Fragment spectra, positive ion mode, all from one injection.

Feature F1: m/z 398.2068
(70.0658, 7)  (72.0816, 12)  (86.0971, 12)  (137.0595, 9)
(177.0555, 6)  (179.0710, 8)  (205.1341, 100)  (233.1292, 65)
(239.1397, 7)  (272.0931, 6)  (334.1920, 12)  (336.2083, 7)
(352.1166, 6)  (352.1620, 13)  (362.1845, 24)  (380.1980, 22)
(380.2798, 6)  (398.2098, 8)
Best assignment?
Ion C22H28N3O4+, likely [M+H]+ of C22H27N3O4; structure open. Estimated probability 0.79. Retention time: 10.3 min.
Peaks: 70.0658: C4H8N+ | 72.0816: C4H10N+ | 86.0971: C5H12N+ | 137.0595: C8H9O2+ | 177.0555: C10H9O3+ | 179.0710: C10H11O3+ | 205.1341: C12H17N2O+ | 233.1292: C13H17N2O2+ | 239.1397: C12H19N2O3+ | 272.0931: C15H14NO4+ | 334.1920: C21H24N3O+ | 336.2083: C21H26N3O+ | 380.1980: C22H26N3O3+ | 398.2098: C22H28N3O4+ precursor

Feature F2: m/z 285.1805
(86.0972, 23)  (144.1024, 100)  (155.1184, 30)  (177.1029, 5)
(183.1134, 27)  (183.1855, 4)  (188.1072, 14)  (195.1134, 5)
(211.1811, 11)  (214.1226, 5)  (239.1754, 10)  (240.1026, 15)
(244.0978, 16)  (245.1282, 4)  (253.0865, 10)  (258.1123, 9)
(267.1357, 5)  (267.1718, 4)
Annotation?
Ion formula C14H25N2O4+; adduct and structure open. Estimated probability 0.97. Retention time: 10.3 min.
Peaks: 86.0972: C5H12N+ | 144.1024: C7H14NO2+ | 155.1184: C8H15N2O+ | 183.1134: C9H15N2O2+ | 183.1855: C11H23N2+ | 188.1072: C12H14NO+ | 195.1134: C10H15N2O2+ | 211.1811: C12H23N2O+ | 267.1718: C14H23N2O3+

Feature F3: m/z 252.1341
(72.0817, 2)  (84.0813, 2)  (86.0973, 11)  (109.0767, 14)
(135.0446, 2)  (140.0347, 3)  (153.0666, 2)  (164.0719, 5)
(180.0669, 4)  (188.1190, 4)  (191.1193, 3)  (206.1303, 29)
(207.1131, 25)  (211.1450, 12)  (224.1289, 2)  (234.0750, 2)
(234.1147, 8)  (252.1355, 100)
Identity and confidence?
Ion C12H18N3O3+, likely [M+H]+ of C12H17N3O3; structure open. Estimated probability 0.85. Retention time: 10.2 min.
Peaks: 72.0817: C4H10N+ | 84.0813: C5H10N+ | 86.0973: C5H12N+ | 109.0767: C6H9N2+ | 135.0446: C8H7O2+ | 140.0347: C6H6NO3+ | 153.0666: C7H9N2O2+ | 164.0719: C9H10NO2+ | 180.0669: C9H10NO3+ | 188.1190: C11H14N3+ | 191.1193: C11H15N2O+ | 206.1303: C11H16N3O+ | 207.1131: C11H15N2O2+ | 252.1355: C12H18N3O3+ precursor

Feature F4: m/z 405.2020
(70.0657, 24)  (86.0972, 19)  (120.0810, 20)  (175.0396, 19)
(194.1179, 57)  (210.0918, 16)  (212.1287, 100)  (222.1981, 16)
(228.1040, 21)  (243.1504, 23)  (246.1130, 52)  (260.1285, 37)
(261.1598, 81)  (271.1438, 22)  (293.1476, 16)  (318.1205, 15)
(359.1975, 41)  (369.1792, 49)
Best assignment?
Ion formula C21H29N2O6+; adduct and structure open. Likely class: Carboxylic acids and derivatives. Estimated probability 0.99. Retention time: 10.2 min.
Peaks: 70.0657: C4H8N+ | 86.0972: C5H12N+ | 120.0810: C8H10N+ | 175.0396: C10H7O3+ | 194.1179: C11H16NO2+ | 210.0918: C14H12NO+ | 212.1287: C11H18NO3+ | 243.1504: C15H19N2O+ | 246.1130: C14H16NO3+ | 260.1285: C15H18NO3+ | 359.1975: C20H27N2O4+

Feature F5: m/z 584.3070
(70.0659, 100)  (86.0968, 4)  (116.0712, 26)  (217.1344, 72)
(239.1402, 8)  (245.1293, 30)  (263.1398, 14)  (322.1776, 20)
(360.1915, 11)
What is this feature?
Ion C30H42N5O7+, likely [M+H]+ of C30H41N5O7; structure open. Likely class: Polypeptides. Estimated probability 0.99. Retention time: 10.2 min.
Peaks: 70.0659: C4H8N+ | 86.0968: C5H12N+ | 116.0712: C5H10NO2+ | 217.1344: C13H17N2O+ | 239.1402: C12H19N2O3+ | 245.1293: C14H17N2O2+ | 263.1398: C14H19N2O3+ | 322.1776: C16H24N3O4+ | 360.1915: C16H28N2O7+•
Possible structures for C30H41N5O7 [M+H]+ (probability): CCC(C)C(NC(=O)C1CCC(=O)N1)C(=O)N1CCCC1C(=O)NC(Cc1ccccc1)C(=O)N1CCCC1C(=O)O (in silico) 0.12 | not listed 0.88

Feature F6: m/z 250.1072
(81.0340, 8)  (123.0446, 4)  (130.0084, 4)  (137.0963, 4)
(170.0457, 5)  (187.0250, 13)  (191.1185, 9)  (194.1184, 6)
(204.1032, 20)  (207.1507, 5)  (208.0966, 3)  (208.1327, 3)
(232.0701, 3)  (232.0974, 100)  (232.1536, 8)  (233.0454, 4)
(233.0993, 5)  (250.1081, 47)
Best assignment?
Ion formula C13H16NO4+; adduct and structure open. Estimated probability 0.99. Retention time: 10.3 min.
Peaks: 81.0340: C5H5O+ | 170.0457: C7H8NO4+ | 194.1184: C11H16NO2+ | 204.1032: C12H14NO2+ | 232.0974: C13H14NO3+ | 250.1081: C13H16NO4+ precursor

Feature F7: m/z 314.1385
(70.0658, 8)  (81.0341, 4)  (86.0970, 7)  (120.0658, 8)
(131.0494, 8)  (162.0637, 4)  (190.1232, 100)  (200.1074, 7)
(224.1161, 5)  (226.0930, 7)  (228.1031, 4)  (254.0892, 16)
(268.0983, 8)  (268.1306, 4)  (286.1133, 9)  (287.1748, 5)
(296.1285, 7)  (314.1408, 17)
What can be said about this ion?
Tentative composition C18H20NO4+. Estimated probability 0.80. Retention time: 10.3 min.
Peaks: 70.0658: C4H8N+ | 81.0341: C5H5O+ | 86.0970: C5H12N+ | 120.0658: C4H10NO3+ | 131.0494: C9H7O+ | 190.1232: C12H16NO+ | 200.1074: C13H14NO+ | 228.1031: C14H14NO2+ | 268.0983: C16H14NO3+ | 296.1285: C18H18NO3+ | 314.1408: C18H20NO4+ precursor

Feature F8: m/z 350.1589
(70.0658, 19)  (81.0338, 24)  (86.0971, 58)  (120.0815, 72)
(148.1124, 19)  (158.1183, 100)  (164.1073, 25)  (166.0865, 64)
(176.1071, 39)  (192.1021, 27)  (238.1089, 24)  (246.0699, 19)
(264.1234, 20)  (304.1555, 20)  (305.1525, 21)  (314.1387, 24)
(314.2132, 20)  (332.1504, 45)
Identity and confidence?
Formula C18H23NO6 ([M+H]+), rings plus double bonds: 8. No structure assigned. Retention time: 10.2 min.
Peaks: 70.0658: C4H8N+ | 81.0338: C5H5O+ | 86.0971: C5H12N+ | 120.0815: C8H10N+ | 148.1124: C10H14N+ | 158.1183: C8H16NO2+ | 164.1073: C10H14NO+ | 166.0865: C9H12NO2+ | 176.1071: C11H14NO+ | 192.1021: C11H14NO2+ | 238.1089: C12H16NO4+ | 264.1234: C14H18NO4+ | 304.1555: C17H22NO4+ | 332.1504: C18H22NO5+

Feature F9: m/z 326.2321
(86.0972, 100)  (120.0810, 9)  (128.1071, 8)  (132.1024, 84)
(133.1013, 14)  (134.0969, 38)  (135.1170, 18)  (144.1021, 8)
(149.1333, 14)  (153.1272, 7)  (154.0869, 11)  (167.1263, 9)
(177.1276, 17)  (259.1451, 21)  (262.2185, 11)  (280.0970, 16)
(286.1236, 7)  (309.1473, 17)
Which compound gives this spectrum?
Ion C18H32NO4+, likely [M+H]+ of C18H31NO4; structure open. Likely class: Carboxylic acids and derivatives. Estimated probability 0.85. Retention time: 10.3 min.
Peaks: 86.0972: C5H12N+ | 120.0810: C8H10N+ | 128.1071: C7H14NO+ | 132.1024: C6H14NO2+ | 133.1013: C10H13+ | 134.0969: C9H12N+ | 135.1170: C10H15+ | 144.1021: C7H14NO2+ | 149.1333: C11H17+ | 153.1272: C10H17O+ | 154.0869: C8H12NO2+ | 177.1276: C12H17O+ | 262.2185: C17H28NO+

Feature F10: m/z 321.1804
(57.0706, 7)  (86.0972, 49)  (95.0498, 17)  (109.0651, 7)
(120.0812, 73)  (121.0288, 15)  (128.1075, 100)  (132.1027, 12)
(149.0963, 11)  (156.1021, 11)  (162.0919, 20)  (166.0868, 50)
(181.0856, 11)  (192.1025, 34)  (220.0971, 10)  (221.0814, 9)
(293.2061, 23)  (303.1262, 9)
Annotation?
Ion C17H25N2O4+, likely [M+H]+ of C17H24N2O4; structure open. Likely class: Carboxylic acids and derivatives. Estimated probability 0.98. Retention time: 10.3 min.
Peaks: 57.0706: C4H9+ | 86.0972: C5H12N+ | 95.0498: C6H7O+ | 109.0651: C7H9O+ | 120.0812: C8H10N+ | 121.0288: C7H5O2+ | 128.1075: C7H14NO+ | 132.1027: C6H14NO2+ | 149.0963: C10H13O+ | 156.1021: C8H14NO2+ | 162.0919: C10H12NO+ | 166.0868: C9H12NO2+ | 192.1025: C11H14NO2+ | 220.0971: C12H14NO3+ | 221.0814: C12H13O4+
Possible structures for C17H24N2O4 [M+H]+ (probability): CC(=O)NC(CC(C)C)C(=O)NC(Cc1ccccc1)C(=O)O 0.15 | CC(=O)NC(Cc1ccccc1)C(=O)NC(CC(C)C)C(=O)O 0.12 | not listed 0.73

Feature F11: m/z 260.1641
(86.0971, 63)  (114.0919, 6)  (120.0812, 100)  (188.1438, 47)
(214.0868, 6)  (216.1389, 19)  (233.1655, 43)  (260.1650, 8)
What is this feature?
Ion formula C16H22NO2+; adduct and structure open. Likely class: Carboxylic acids and derivatives. Estimated probability 0.94. Retention time: 10.2 min.
Peaks: 86.0971: C5H12N+ | 114.0919: C6H12NO+ | 120.0812: C8H10N+ | 188.1438: C13H18N+ | 216.1389: C14H18NO+ | 260.1650: C16H22NO2+ precursor

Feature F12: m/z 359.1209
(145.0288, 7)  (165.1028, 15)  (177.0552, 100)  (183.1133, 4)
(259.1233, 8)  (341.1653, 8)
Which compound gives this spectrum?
Ion formula C16H20N2NaO6+; adduct and structure open. Another ion of the same compound would help confirm this. Estimated probability 0.91. Retention time: 10.2 min.
Peaks: 145.0288: C9H5O2+ | 165.1028: C9H13N2O+ | 177.0552: C10H9O3+ | 183.1133: C9H15N2O2+

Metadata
Source given for the study: cereal vinegar sediment (food)
Mass spectrometer: Q Exactive HF-X
Preparation in this study: 100 mg sediment extracted with 80% methanol containing 2-chlorophenylalanine, bead grinding, ultrasonication, centrifugation, 0.22 um filtration. Vanquish UHPLC, HSS T3 column, Q Exactive HF-X, positive mode, DDA HCD.
Run details: extract: 80% methanol; method: positive mode, HSS T3, Q Exactive HF-X; material: cereal vinegar sediment
Study: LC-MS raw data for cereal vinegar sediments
Keywords: cereal vinegar sediment, LC-MS
